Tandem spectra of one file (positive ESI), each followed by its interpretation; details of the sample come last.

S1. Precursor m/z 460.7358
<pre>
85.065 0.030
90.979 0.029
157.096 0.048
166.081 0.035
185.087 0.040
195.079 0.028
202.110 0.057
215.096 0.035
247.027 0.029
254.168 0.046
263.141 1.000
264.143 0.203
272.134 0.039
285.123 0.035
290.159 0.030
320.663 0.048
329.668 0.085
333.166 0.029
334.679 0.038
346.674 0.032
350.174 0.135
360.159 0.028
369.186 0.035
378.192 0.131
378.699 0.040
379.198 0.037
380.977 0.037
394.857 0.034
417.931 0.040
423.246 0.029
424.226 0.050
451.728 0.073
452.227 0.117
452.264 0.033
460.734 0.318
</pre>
Unknown. Elutes at 2.6 min.

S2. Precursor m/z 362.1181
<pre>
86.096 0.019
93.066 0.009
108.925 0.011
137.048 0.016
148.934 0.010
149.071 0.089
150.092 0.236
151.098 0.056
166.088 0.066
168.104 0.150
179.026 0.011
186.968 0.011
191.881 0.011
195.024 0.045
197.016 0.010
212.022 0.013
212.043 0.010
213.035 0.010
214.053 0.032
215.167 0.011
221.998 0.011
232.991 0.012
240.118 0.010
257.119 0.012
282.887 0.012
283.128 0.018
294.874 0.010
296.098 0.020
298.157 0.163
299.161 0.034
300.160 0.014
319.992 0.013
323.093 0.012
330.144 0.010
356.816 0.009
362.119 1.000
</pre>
Omeprazole sulfone, COc1ccc2nc(S(=O)(=O)Cc3ncc(C)c(OC)c3C)[nH]c2c1; C17H19N3O4S, [M+H]+. No standard was run. Elutes at 3.0 min.
Peaks:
  86.096 C5H12N+
  149.071 C8H9N2O+ (piece *c1nc2ccc(OC)cc2[nH]1)
  150.092 C9H12NO+ (piece *Cc1ncc(C)c(OC)c1C)
  179.026 C8H7N2OS+
  214.053 C9H12NO3S+ (piece *S(=O)(=O)Cc1ncc(C)c(OC)c1C)
  257.119 C16H17O3+
  298.157 C17H20N3O2+
  330.144 C17H20N3O4+
  362.119 precursor
Structure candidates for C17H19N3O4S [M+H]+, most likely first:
  Omeprazole sulfone, COc1ccc2nc(S(=O)(=O)Cc3ncc(C)c(OC)c3C)[nH]c2c1 (0.91)
  none of these (0.09)

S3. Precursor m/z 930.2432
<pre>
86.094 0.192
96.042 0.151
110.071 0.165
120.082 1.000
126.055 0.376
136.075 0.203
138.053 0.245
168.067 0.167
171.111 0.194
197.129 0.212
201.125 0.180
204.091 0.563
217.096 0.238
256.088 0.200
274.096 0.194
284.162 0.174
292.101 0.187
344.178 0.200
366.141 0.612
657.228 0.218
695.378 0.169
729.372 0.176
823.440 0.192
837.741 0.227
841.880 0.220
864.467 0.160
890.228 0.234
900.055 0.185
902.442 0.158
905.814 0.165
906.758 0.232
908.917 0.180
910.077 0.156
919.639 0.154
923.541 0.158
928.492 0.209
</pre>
Not annotated. Elutes at 3.6 min.

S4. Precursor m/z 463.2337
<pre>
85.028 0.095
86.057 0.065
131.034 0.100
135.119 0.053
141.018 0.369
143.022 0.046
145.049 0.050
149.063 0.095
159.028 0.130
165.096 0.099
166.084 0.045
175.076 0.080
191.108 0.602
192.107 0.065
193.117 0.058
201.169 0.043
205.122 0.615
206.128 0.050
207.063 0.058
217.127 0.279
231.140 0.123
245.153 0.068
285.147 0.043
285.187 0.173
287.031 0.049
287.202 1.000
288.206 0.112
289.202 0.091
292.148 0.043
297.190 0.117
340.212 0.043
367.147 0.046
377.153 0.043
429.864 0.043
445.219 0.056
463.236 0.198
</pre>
Ion formula C25H35O8+; adduct and structure open. Elutes at 3.8 min.
Peaks:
  85.028 C4H5O2+
  131.034 C5H7O4+
  141.018 C6H5O4+
  145.049 C6H9O4+
  159.028 C6H7O5+
  175.076 C11H11O2+
  191.108 C12H15O2+
  205.122 C13H17O2+
  207.063 C11H11O4+
  231.140 C15H19O2+
  245.153 C16H21O2+
  285.147 C18H21O3+
  285.187 C19H25O2+
  287.202 C19H27O2+
  289.202 C15H29O5+
  297.190 C13H29O7+
  445.219 C25H33O7+
  463.236 precursor

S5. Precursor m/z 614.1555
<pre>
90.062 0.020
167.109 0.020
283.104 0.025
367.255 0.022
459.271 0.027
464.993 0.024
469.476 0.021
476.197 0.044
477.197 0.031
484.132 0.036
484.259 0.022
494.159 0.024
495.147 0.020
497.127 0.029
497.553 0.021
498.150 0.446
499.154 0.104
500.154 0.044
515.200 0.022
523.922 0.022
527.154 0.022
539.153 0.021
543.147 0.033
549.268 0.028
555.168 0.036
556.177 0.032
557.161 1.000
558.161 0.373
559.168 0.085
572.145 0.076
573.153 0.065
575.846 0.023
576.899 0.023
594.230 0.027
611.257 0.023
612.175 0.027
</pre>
No confident match or formula. Elutes at 4.0 min.

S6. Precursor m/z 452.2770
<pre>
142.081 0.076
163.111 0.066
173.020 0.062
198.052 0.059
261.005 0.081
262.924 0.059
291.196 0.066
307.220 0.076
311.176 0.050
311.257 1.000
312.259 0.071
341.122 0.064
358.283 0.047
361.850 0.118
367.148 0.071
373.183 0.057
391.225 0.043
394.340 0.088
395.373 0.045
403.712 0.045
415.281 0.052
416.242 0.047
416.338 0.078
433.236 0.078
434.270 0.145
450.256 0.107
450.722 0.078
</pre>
Level 3: LPE 16:1 | C21H42NO7P | [M+H]+. Elutes at 4.1 min.
Peaks:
  163.111 C11H15O+
  173.020 C3H10O6P+
  198.052 C5H13NO5P+
  291.196 C18H27O3+
  311.257 C19H35O3+
  391.225 C19H36O6P+
  434.270 C21H41NO6P+

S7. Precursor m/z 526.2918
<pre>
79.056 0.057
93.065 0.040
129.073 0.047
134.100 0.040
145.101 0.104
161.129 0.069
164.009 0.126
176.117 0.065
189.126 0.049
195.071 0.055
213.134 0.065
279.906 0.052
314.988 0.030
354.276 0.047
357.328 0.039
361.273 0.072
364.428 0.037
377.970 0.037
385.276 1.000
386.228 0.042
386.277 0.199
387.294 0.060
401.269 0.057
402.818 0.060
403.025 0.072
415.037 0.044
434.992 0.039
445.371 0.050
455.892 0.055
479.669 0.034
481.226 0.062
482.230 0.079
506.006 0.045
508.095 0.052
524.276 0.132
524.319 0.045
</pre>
lysophosphatidylethanolamine; LPE 22:6; C27H44NO7P; [M+H]+. Elutes at 4.2 min.
Peaks:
  79.056 C6H7+
  145.101 C11H13+
  164.009 C4H7NO4P+
  189.126 C13H17O+
  361.273 C23H37O3+
  385.276 C25H37O3+
  386.228 C16H37NO7P+
  387.294 C25H39O3+
  482.230 C24H37NO7P+

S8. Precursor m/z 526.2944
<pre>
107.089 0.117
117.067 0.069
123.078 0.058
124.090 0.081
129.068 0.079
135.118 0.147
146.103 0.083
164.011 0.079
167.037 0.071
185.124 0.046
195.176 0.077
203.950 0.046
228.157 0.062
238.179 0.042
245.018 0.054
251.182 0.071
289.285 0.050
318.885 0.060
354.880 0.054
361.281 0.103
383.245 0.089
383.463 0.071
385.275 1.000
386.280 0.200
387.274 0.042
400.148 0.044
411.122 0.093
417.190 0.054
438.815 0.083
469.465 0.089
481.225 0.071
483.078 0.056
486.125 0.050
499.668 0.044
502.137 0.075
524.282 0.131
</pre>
Fragments are those of a lysophosphatidylethanolamine. Mass fits LPE 22:6, C27H44NO7P, as [M+H]+. Elutes at 4.2 min.
Peaks:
  129.068 C10H9+
  135.118 C10H15+
  164.011 C4H7NO4P+
  195.176 C13H23O+
  228.157 C12H22NO3+
  238.179 C14H24NO2+
  245.018 C9H10O6P+
  251.182 C19H23+
  385.275 C25H37O3+
  400.148 C18H27NO7P+

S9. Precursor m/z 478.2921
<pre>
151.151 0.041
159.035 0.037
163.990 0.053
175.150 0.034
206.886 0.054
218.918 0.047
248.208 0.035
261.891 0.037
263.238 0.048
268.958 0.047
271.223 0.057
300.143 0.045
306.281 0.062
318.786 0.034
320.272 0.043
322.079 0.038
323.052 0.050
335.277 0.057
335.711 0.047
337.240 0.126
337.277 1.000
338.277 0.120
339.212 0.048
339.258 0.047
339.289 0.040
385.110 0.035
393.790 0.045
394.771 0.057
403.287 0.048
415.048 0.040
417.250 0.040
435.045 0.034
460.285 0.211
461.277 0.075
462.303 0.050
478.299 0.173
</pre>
Lipid: LPE 18:2 (C23H44NO7P, [M+H]+). Elutes at 4.2 min.
Peaks:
  263.238 C18H31O+
  306.281 C20H36NO+
  337.240 C20H33O4+
  337.277 C21H37O3+
  460.285 C23H43NO6P+

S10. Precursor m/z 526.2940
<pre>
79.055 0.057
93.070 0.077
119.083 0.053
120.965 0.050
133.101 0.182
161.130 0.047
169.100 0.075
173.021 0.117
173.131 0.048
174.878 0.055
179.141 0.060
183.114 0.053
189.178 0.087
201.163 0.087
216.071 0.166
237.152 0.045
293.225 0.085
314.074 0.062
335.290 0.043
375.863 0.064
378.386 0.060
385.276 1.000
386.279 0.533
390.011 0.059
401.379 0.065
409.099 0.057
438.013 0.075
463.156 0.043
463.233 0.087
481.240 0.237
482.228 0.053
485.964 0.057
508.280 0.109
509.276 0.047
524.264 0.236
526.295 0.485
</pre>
Level 3: LPE 22:6 | C27H44NO7P | [M+H]+. Elutes at 4.2 min.
Peaks:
  79.055 C6H7+
  93.070 C7H9+
  133.101 C10H13+
  173.021 C3H10O6P+
  173.131 C13H17+
  183.114 C7H20O3P+
  201.163 C15H21+
  385.276 C25H37O3+
  386.279 C21H41NO3P+
  481.240 C25H38O7P+
  482.228 C24H37NO7P+
  508.280 C27H43NO6P+
  526.295 precursor

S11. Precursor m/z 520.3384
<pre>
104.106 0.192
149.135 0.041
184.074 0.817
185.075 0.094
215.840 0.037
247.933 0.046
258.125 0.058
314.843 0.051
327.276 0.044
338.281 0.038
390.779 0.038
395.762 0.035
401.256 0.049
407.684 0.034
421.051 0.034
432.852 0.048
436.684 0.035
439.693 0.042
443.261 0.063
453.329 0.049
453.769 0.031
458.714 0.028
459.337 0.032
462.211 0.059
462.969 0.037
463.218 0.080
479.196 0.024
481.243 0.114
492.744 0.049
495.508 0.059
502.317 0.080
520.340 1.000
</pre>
lysophosphatidylcholine; LPC 18:2; C26H50NO7P; [M+H]+. Elutes at 4.2 min.
Peaks:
  104.106 C5H14NO+
  258.125 C12H21NO3P+
  443.261 C23H40O6P+
  453.329 C23H50O6P+
  520.340 precursor

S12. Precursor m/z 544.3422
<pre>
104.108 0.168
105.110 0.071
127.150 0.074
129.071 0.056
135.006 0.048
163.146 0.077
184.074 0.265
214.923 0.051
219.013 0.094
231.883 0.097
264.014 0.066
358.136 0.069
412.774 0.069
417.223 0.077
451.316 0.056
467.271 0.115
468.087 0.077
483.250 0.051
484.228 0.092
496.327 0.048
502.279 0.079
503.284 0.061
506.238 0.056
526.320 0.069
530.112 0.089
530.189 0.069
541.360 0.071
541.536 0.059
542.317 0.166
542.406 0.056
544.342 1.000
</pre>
Lipid: LPC 20:4 (C28H50NO7P, [M+H]+). The chain is known only by its carbons and double bonds. Elutes at 4.3 min.
Peaks:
  104.108 C5H14NO+
  129.071 C10H9+
  163.146 C12H19+
  451.316 C23H48O6P+
  544.342 precursor

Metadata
Species: Homo sapiens
Acquired on: maXis
Preparation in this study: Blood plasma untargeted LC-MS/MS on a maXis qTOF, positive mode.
Time: 120 min after dosing
Method: LC-MS/MS positive mode maXis
Treatment: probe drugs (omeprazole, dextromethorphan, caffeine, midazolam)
Material: blood plasma
Clinical group: after antibiotics
Project: INN - Drug Metabolism Blood
